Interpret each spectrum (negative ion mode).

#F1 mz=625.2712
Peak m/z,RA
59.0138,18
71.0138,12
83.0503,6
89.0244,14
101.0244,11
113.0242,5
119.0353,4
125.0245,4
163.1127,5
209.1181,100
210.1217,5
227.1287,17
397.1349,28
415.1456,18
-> Ion C27H45O16-, likely [M-H]- of C27H46O16; structure open. (p = 0.97). Energy setting: 27.5.
Annotated peaks: 227.1287 = C12H19O4- | 209.1181 = C12H17O3- | 163.1127 = C11H15O- | 125.0245 = C6H5O3- | 119.0353 = C4H7O4- | 113.0242 = C5H5O3- | 101.0244 = C4H5O3- | 89.0244 = C3H5O3- | 83.0503 = C5H7O- | 71.0138 = C3H3O2- | 59.0138 = C2H3O2-

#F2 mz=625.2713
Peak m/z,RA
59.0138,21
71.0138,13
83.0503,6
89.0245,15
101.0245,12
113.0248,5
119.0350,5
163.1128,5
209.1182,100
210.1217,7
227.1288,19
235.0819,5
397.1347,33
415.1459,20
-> Ion C27H45O16-, likely [M-H]- of C27H46O16; structure open. (p = 0.97). Energy setting: 27.5.
Annotated peaks: 415.1459 = C15H27O13- | 227.1288 = C12H19O4- | 209.1182 = C12H17O3- | 163.1128 = C11H15O- | 119.0350 = C4H7O4- | 113.0248 = C5H5O3- | 101.0245 = C4H5O3- | 89.0245 = C3H5O3- | 83.0503 = C5H7O- | 71.0138 = C3H3O2- | 59.0138 = C2H3O2-

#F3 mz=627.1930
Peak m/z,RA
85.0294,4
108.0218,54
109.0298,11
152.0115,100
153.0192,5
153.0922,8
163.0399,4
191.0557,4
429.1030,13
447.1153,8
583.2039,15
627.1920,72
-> Ion C28H35O16-, likely [M-H]- of C28H36O16; structure open. (p = 0.95). Energy setting: 27.5.
Annotated peaks: 627.1920 = C28H35O16- (precursor) | 583.2039 = C27H35O14- | 447.1153 = C18H23O13- | 153.0922 = C9H13O2- | 153.0192 = C7H5O4- | 152.0115 = C7H4O4-• | 109.0298 = C6H5O2- | 108.0218 = C6H4O2-•

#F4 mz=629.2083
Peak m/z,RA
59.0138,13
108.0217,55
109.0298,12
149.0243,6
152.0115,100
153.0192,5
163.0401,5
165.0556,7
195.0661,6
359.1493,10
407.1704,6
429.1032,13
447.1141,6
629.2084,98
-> Ion C28H37O16-, likely [M-H]- of C28H38O16; structure open. (p = 0.92). Energy setting: 27.5.
Annotated peaks: 629.2084 = C28H37O16- (precursor) | 195.0661 = C10H11O4- | 165.0556 = C9H9O3- | 163.0401 = C9H7O3- | 153.0192 = C7H5O4- | 152.0115 = C7H4O4-• | 149.0243 = C8H5O3- | 109.0298 = C6H5O2- | 108.0217 = C6H4O2-• | 59.0138 = C2H3O2-

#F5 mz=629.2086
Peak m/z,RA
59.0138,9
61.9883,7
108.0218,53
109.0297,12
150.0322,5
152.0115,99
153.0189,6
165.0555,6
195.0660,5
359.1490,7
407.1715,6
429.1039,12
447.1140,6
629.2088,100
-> Ion C28H37O16-, likely [M-H]- of C28H38O16; structure open. (p = 0.92). Energy setting: 27.5.
Annotated peaks: 629.2088 = C28H37O16- (precursor) | 429.1039 = C18H21O12- | 407.1715 = C21H27O8- | 195.0660 = C10H11O4- | 165.0555 = C9H9O3- | 153.0189 = C7H5O4- | 152.0115 = C7H4O4-• | 109.0297 = C6H5O2- | 108.0218 = C6H4O2-• | 59.0138 = C2H3O2-

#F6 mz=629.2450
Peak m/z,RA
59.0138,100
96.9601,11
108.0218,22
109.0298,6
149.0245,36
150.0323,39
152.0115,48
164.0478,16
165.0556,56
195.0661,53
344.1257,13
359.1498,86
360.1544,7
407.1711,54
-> Ion C29H41O15-, likely [M+CH3COO]- of C27H38O13; structure open. Likely class: Lignan glycosides. (p = 0.94). Energy setting: 27.5.
Structure candidates for C27H38O13 [M+CH3COO]-, most likely first: COc1cc(C(O)C(CO)Oc2c(OC)cc(CCCO)cc2OC)ccc1OC1OC(CO)C(O)C(O)C1O 0.49 | something else 0.51
Annotated peaks: 195.0661 = C10H11O4- | 165.0556 = C9H9O3- | 164.0478 = C9H8O3-• | 152.0115 = C7H4O4-• | 150.0323 = C8H6O3-• | 149.0245 = C8H5O3- | 109.0298 = C6H5O2- | 108.0218 = C6H4O2-• | 59.0138 = C2H3O2-

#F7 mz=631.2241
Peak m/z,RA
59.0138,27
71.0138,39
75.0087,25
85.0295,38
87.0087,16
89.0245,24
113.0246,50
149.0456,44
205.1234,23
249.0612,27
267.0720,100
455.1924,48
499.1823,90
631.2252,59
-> Ion C28H39O16-, likely [M-H]- of C28H40O16; structure open. (p = 0.95). Energy setting: 27.5.
Annotated peaks: 631.2252 = C28H39O16- (precursor) | 499.1823 = C23H31O12- | 455.1924 = C22H31O10- | 267.0720 = C9H15O9- | 205.1234 = C13H17O2- | 149.0456 = C5H9O5- | 113.0246 = C5H5O3- | 89.0245 = C3H5O3- | 87.0087 = C3H3O3- | 85.0295 = C4H5O2- | 75.0087 = C2H3O3- | 71.0138 = C3H3O2- | 59.0138 = C2H3O2-

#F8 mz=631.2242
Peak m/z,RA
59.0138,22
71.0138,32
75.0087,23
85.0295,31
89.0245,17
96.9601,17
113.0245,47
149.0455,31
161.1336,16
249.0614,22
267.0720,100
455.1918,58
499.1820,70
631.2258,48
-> Ion C28H39O16-, likely [M-H]- of C28H40O16; structure open. (p = 0.95). Energy setting: 27.5.
Annotated peaks: 631.2258 = C28H39O16- (precursor) | 267.0720 = C9H15O9- | 249.0614 = C9H13O8- | 161.1336 = C12H17- | 149.0455 = C5H9O5- | 113.0245 = C5H5O3- | 89.0245 = C3H5O3- | 85.0295 = C4H5O2- | 75.0087 = C2H3O3- | 71.0138 = C3H3O2- | 59.0138 = C2H3O2-

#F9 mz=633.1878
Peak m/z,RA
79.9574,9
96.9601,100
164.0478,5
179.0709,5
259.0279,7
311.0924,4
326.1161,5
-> Ion C27H28F3N8O5S-; neutral C27H29F3N8O5S, RDBE 16; structure open. Energy setting: 27.5.
Annotated peaks: 96.9601 = HO4S-

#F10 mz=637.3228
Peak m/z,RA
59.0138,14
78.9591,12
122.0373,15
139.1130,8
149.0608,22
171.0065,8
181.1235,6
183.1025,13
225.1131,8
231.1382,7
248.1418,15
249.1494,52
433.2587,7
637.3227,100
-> Ion C33H49O12-, likely [M-H]- of C33H50O12; structure open. (p = 0.95). Energy setting: 27.5.
Annotated peaks: 637.3227 = C33H49O12- (precursor) | 249.1494 = C15H21O3- | 248.1418 = C15H20O3-• | 225.1131 = C12H17O4- | 183.1025 = C10H15O3- | 181.1235 = C11H17O2- | 149.0608 = C9H9O2- | 139.1130 = C9H15O- | 122.0373 = C7H6O2-• | 59.0138 = C2H3O2-

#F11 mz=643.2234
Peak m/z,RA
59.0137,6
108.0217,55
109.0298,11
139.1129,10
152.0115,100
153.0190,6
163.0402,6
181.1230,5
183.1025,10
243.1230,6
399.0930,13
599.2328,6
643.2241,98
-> Ion C29H39O16-, likely [M-H]- of C29H40O16; structure open. (p = 0.94). Energy setting: 27.5.
Annotated peaks: 643.2241 = C29H39O16- (precursor) | 183.1025 = C10H15O3- | 181.1230 = C11H17O2- | 163.0402 = C9H7O3- | 153.0190 = C7H5O4- | 152.0115 = C7H4O4-• | 139.1129 = C9H15O- | 109.0298 = C6H5O2- | 108.0217 = C6H4O2-• | 59.0137 = C2H3O2-

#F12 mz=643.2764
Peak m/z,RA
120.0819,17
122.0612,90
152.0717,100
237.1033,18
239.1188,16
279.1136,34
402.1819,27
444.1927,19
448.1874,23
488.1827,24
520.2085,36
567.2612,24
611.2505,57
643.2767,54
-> Ion C35H39N4O8-, likely [M-H]- of C35H40N4O8; structure open. Likely class: Tetrapyrroles and derivatives. (p = 0.99). Energy setting: 27.5.
Structure candidates for C35H40N4O8 [M-H]-, most likely first: C=CC1=C(C)C(Cc2[nH]c(C3c4[nH]c(Cc5[nH]c(C=O)c(C)c5CCO)c(C)c4C(=O)C3C(=O)OC)c(CCC(=O)O)c2C)NC1=O 0.29 | something else 0.71
Annotated peaks: 643.2767 = C35H39N4O8- (precursor) | 488.1827 = C27H26N3O6- | 448.1874 = C22H28N2O8-• | 444.1927 = C23H28N2O7-• | 402.1819 = C21H26N2O6-• | 239.1188 = C15H15N2O- | 237.1033 = C15H13N2O- | 152.0717 = C8H10NO2- | 122.0612 = C7H8NO- | 120.0819 = C8H10N-

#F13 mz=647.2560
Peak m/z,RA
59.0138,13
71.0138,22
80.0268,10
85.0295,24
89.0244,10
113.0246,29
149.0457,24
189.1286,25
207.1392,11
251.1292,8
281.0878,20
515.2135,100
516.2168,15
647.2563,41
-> Ion C29H43O16-, likely [M-H]- of C29H44O16; structure open. (p = 0.99). Energy setting: 27.5.
Annotated peaks: 647.2563 = C29H43O16- (precursor) | 515.2135 = C24H35O12- | 281.0878 = C10H17O9- | 251.1292 = C14H19O4- | 207.1392 = C13H19O2- | 189.1286 = C13H17O- | 149.0457 = C5H9O5- | 113.0246 = C5H5O3- | 89.0244 = C3H5O3- | 85.0295 = C4H5O2- | 80.0268 = C5H4O-• | 71.0138 = C3H3O2- | 59.0138 = C2H3O2-

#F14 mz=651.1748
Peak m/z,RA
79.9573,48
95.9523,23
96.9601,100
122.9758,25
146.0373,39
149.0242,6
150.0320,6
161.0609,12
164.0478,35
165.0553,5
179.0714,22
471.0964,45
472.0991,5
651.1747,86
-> Formula only (level 4): C30H27F3N8O4S, [M-H]-. Energy setting: 27.5.
Annotated peaks: 651.1747 = C30H26F3N8O4S- (precursor) | 161.0609 = C10H9O2- | 122.9758 = C2H3O4S- | 96.9601 = HO4S-

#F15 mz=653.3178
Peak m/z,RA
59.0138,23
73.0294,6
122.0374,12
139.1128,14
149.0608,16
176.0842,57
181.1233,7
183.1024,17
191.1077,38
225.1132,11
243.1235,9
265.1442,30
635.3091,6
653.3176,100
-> Ion C33H49O13-, likely [M-H]- of C33H50O13; structure open. (p = 0.98). Energy setting: 27.5.
Annotated peaks: 653.3176 = C33H49O13- (precursor) | 635.3091 = C33H47O12- | 225.1132 = C12H17O4- | 191.1077 = C12H15O2- | 183.1024 = C10H15O3- | 181.1233 = C11H17O2- | 176.0842 = C11H12O2-• | 149.0608 = C9H9O2- | 139.1128 = C9H15O- | 122.0374 = C7H6O2-• | 73.0294 = C3H5O2- | 59.0138 = C2H3O2-

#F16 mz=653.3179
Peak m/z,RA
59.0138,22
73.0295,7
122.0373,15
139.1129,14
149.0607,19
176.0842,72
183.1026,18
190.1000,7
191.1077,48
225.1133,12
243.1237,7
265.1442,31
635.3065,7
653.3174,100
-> Ion C33H49O13-, likely [M-H]- of C33H50O13; structure open. (p = 0.98). Energy setting: 27.5.
Annotated peaks: 653.3174 = C33H49O13- (precursor) | 243.1237 = C12H19O5- | 225.1133 = C12H17O4- | 191.1077 = C12H15O2- | 183.1026 = C10H15O3- | 176.0842 = C11H12O2-• | 149.0607 = C9H9O2- | 139.1129 = C9H15O- | 122.0373 = C7H6O2-• | 73.0295 = C3H5O2- | 59.0138 = C2H3O2-

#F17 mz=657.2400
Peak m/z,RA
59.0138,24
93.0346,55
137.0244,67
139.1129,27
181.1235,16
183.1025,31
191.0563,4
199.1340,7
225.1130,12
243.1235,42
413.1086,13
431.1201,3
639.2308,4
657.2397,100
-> Composition C30H41O16-; not identified further. (p = 0.99). Energy setting: 27.5.
Annotated peaks: 657.2397 = C30H41O16- (precursor) | 639.2308 = C30H39O15- | 225.1130 = C12H17O4- | 199.1340 = C11H19O3- | 191.0563 = C7H11O6- | 183.1025 = C10H15O3- | 181.1235 = C11H17O2- | 139.1129 = C9H15O- | 137.0244 = C7H5O3- | 93.0346 = C6H5O- | 59.0138 = C2H3O2-

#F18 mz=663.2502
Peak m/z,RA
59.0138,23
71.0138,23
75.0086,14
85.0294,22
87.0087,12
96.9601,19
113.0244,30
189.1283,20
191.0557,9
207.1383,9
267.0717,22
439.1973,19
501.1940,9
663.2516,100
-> Ion C29H43O17-, likely [M-H]- of C29H44O17; structure open. (p = 0.98). Energy setting: 27.5.
Annotated peaks: 663.2516 = C29H43O17- (precursor) | 439.1973 = C22H31O9- | 191.0557 = C7H11O6- | 189.1283 = C13H17O- | 113.0244 = C5H5O3- | 87.0087 = C3H3O3- | 85.0294 = C4H5O2- | 75.0086 = C2H3O3- | 71.0138 = C3H3O2- | 59.0138 = C2H3O2-

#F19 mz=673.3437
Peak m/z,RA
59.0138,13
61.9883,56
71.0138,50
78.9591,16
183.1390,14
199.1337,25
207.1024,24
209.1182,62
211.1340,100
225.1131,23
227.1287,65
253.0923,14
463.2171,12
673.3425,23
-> Composition C33H53O14-; not identified further. (p = 0.93). Energy setting: 27.5.
Annotated peaks: 673.3425 = C33H53O14- (precursor) | 227.1287 = C12H19O4- | 225.1131 = C12H17O4- | 211.1340 = C12H19O3- | 209.1182 = C12H17O3- | 207.1024 = C12H15O3- | 199.1337 = C11H19O3- | 183.1390 = C11H19O2- | 71.0138 = C3H3O2- | 59.0138 = C2H3O2-

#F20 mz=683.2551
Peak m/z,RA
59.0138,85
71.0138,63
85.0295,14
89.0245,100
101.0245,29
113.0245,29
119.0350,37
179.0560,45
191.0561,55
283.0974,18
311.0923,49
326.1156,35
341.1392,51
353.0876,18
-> Ion C32H43O16-, likely [M-H]- of C32H44O16; structure open. (p = 0.94). Energy setting: 27.5.
Structure candidates for C32H44O16 [M-H]-, most likely first: COc1cc(CC2COC(c3ccc(O)c(OC)c3)C2COC2OC(CO)C(O)C(O)C2OC2OC(CO)C(O)C(O)C2O)ccc1O 0.13 | COc1cc(CC2COC(c3ccc(O)c(OC)c3)C2COC2OC(COC3OC(CO)C(O)C(O)C3O)C(O)C(O)C2O)ccc1O (in silico) 0.09 | something else 0.78
Annotated peaks: 191.0561 = C7H11O6- | 179.0560 = C6H11O6- | 119.0350 = C4H7O4- | 113.0245 = C5H5O3- | 101.0245 = C4H5O3- | 89.0245 = C3H5O3- | 85.0295 = C4H5O2- | 71.0138 = C3H3O2- | 59.0138 = C2H3O2-

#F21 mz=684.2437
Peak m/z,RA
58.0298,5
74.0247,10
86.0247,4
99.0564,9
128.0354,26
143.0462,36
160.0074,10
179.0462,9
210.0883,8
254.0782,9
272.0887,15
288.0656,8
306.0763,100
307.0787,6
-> Ion C30H42N3O13S-, likely [M-H]- of C30H43N3O13S; structure open. Likely class: Carboxylic acids and derivatives. (p = 0.97). Energy setting: 27.5.
Annotated peaks: 306.0763 = C15H14O7-• | 210.0883 = C9H12N3O3- | 179.0462 = C8H7N2O3- | 160.0074 = C5H6NO3S- | 143.0462 = C5H7N2O3- | 128.0354 = C5H6NO3- | 99.0564 = C4H7N2O- | 86.0247 = C3H4NO2- | 74.0247 = C2H4NO2- | 58.0298 = C2H4NO-

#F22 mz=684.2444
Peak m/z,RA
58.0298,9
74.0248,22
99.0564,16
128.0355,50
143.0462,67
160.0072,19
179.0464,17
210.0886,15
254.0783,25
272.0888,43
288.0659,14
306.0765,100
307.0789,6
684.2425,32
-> Ion C30H42N3O13S-, likely [M-H]- of C30H43N3O13S; structure open. Likely class: Carboxylic acids and derivatives. (p = 0.97). Energy setting: 27.5.
Annotated peaks: 684.2425 = C30H42N3O13S- (precursor) | 306.0765 = C10H16N3O6S- | 288.0659 = C10H14N3O5S- | 272.0888 = C10H14N3O6- | 254.0783 = C10H12N3O5- | 210.0886 = C9H12N3O3- | 179.0464 = C8H7N2O3- | 160.0072 = C5H6NO3S- | 143.0462 = C5H7N2O3- | 128.0355 = C5H6NO3- | 99.0564 = C4H7N2O- | 74.0248 = C2H4NO2- | 58.0298 = C2H4NO-

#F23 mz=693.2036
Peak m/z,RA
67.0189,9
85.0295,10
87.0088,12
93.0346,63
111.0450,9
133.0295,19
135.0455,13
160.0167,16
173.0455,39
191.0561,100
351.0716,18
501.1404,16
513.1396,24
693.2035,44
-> Ion C32H37O17-, likely [M-H]- of C32H38O17; structure open. (p = 0.98). Energy setting: 27.5.
Annotated peaks: 693.2035 = C32H37O17- (precursor) | 501.1404 = C25H25O11- | 191.0561 = C7H11O6- | 173.0455 = C7H9O5- | 135.0455 = C8H7O2- | 133.0295 = C8H5O2- | 111.0450 = C6H7O2- | 93.0346 = C6H5O- | 87.0088 = C3H3O3- | 85.0295 = C4H5O2- | 67.0189 = C4H3O-

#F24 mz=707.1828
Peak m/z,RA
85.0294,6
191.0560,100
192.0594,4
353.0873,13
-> Composition C32H35O18-; not identified further. Likely class: Organooxygen compounds. (p = 1.00). Energy setting: 27.5.
Structure candidates for C16H18O9 [2M-H]-, most likely first: Chlorogenic Acid, O=C(C=Cc1ccc(O)c(O)c1)OC1CC(O)(C(=O)O)CC(O)C1O 0.30 | something else 0.70
Annotated peaks: 191.0560 = C7H11O6- | 85.0294 = C4H5O2-

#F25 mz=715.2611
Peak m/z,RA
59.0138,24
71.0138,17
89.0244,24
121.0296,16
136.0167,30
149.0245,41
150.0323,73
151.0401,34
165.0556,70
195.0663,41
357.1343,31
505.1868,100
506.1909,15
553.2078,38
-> Ion C36H43O15-, likely [M-H]- of C36H44O15; structure open. Likely class: Lignan glycosides. (p = 0.99). Energy setting: 27.5.
Annotated peaks: 505.1868 = C29H29O8- | 357.1343 = C20H21O6- | 195.0663 = C10H11O4- | 165.0556 = C9H9O3- | 151.0401 = C8H7O3- | 150.0323 = C8H6O3-• | 149.0245 = C8H5O3- | 136.0167 = C7H4O3-• | 121.0296 = C7H5O2- | 89.0244 = C3H5O3- | 71.0138 = C3H3O2- | 59.0138 = C2H3O2-

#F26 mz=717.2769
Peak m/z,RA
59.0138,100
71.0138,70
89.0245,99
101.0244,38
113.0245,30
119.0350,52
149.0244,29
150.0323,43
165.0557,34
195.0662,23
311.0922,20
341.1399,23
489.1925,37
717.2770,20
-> Ion C36H45O15-, likely [M-H]- of C36H46O15; structure open. (p = 0.97). Energy setting: 27.5.
Annotated peaks: 717.2770 = C36H45O15- (precursor) | 489.1925 = C29H29O7- | 341.1399 = C20H21O5- | 195.0662 = C10H11O4- | 165.0557 = C9H9O3- | 150.0323 = C8H6O3-• | 149.0244 = C8H5O3- | 119.0350 = C4H7O4- | 113.0245 = C5H5O3- | 101.0244 = C4H5O3- | 89.0245 = C3H5O3- | 71.0138 = C3H3O2- | 59.0138 = C2H3O2-

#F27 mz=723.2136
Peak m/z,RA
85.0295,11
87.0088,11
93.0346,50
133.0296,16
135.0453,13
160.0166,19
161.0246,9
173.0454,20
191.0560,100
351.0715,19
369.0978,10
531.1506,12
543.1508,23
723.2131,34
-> Ion C33H39O18-, likely [M-H]- of C33H40O18; structure open. (p = 0.98). Energy setting: 27.5.
Annotated peaks: 723.2131 = C33H39O18- (precursor) | 543.1508 = C27H27O12- | 191.0560 = C7H11O6- | 173.0454 = C7H9O5- | 161.0246 = C9H5O3- | 135.0453 = C8H7O2- | 133.0296 = C8H5O2- | 93.0346 = C6H5O- | 87.0088 = C3H3O3- | 85.0295 = C4H5O2-

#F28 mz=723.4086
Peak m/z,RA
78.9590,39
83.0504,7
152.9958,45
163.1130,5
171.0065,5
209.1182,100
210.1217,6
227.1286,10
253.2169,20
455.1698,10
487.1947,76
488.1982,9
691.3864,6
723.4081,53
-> Ion C35H64O13P-, likely [M-H]- of C35H65O13P; structure open. Likely class: Glycerophospholipids. (p = 0.97). Energy setting: 27.5.
Annotated peaks: 723.4081 = C35H64O13P- (precursor) | 691.3864 = C34H60O12P- | 455.1698 = C18H32O11P- | 227.1286 = C12H19O4- | 209.1182 = C12H17O3- | 171.0065 = C3H8O6P- | 163.1130 = C11H15O- | 152.9958 = C3H6O5P- | 83.0504 = C5H7O- | 78.9590 = O3P-

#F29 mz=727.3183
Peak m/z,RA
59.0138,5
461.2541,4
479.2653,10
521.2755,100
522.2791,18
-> Ion C35H51O16-, likely [M-H]- of C35H52O16; structure open. Likely class: Prenol lipids. (p = 0.91). Energy setting: 27.5.
Annotated peaks: 521.2755 = C28H41O9- | 479.2653 = C26H39O8- | 59.0138 = C2H3O2-

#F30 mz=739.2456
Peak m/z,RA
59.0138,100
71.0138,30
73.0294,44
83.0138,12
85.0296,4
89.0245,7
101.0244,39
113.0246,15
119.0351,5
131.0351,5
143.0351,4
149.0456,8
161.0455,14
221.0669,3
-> Composition C34H43O18-; not identified further. (p = 0.93). Energy setting: 27.5.
Annotated peaks: 161.0455 = C6H9O5- | 149.0456 = C5H9O5- | 143.0351 = C6H7O4- | 131.0351 = C5H7O4- | 119.0351 = C4H7O4- | 113.0246 = C5H5O3- | 101.0244 = C4H5O3- | 89.0245 = C3H5O3- | 85.0296 = C4H5O2- | 83.0138 = C4H3O2- | 73.0294 = C3H5O2- | 71.0138 = C3H3O2- | 59.0138 = C2H3O2-

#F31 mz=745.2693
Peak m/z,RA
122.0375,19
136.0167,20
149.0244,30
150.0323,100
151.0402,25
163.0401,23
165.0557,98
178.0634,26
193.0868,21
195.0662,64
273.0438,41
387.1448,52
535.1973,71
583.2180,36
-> Ion C37H45O16-, likely [M-H]- of C37H46O16; structure open. Likely class: Lignan glycosides. (p = 0.98). Energy setting: 27.5.
Annotated peaks: 535.1973 = C30H31O9- | 195.0662 = C10H11O4- | 193.0868 = C11H13O3- | 178.0634 = C10H10O3-• | 165.0557 = C9H9O3- | 163.0401 = C9H7O3- | 151.0402 = C8H7O3- | 150.0323 = C8H6O3-• | 149.0244 = C8H5O3- | 136.0167 = C7H4O3-• | 122.0375 = C7H6O2-•

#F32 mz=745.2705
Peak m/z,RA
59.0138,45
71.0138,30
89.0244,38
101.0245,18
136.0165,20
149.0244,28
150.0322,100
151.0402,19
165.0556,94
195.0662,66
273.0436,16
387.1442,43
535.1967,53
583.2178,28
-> Ion C37H45O16-, likely [M-H]- of C37H46O16; structure open. Likely class: Lignan glycosides. (p = 0.98). Energy setting: 27.5.
Annotated peaks: 195.0662 = C10H11O4- | 165.0556 = C9H9O3- | 151.0402 = C8H7O3- | 150.0322 = C8H6O3-• | 149.0244 = C8H5O3- | 136.0165 = C7H4O3-• | 101.0245 = C4H5O3- | 89.0244 = C3H5O3- | 71.0138 = C3H3O2- | 59.0138 = C2H3O2-

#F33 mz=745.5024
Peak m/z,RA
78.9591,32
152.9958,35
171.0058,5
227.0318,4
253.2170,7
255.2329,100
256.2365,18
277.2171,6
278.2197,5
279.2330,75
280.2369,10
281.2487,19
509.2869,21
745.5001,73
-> phosphatidylglycerol (or its isomer BMP); PG 16:0_18:2; C40H75O10P; [M-H]-. Energy setting: 27.5.
Annotated peaks: 745.5001 = C40H74O10P- (precursor) | 281.2487 = C18H33O2- | 279.2330 = C18H31O2- | 255.2329 = C16H31O2- | 152.9958 = C3H6O5P- | 78.9591 = O3P-

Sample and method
Source given for the study: Helianthus annuus
Mass spectrometer: Q Exactive
Data set: Reference metabolome of Helianthus annuus, several tissues, redundant spectra removed
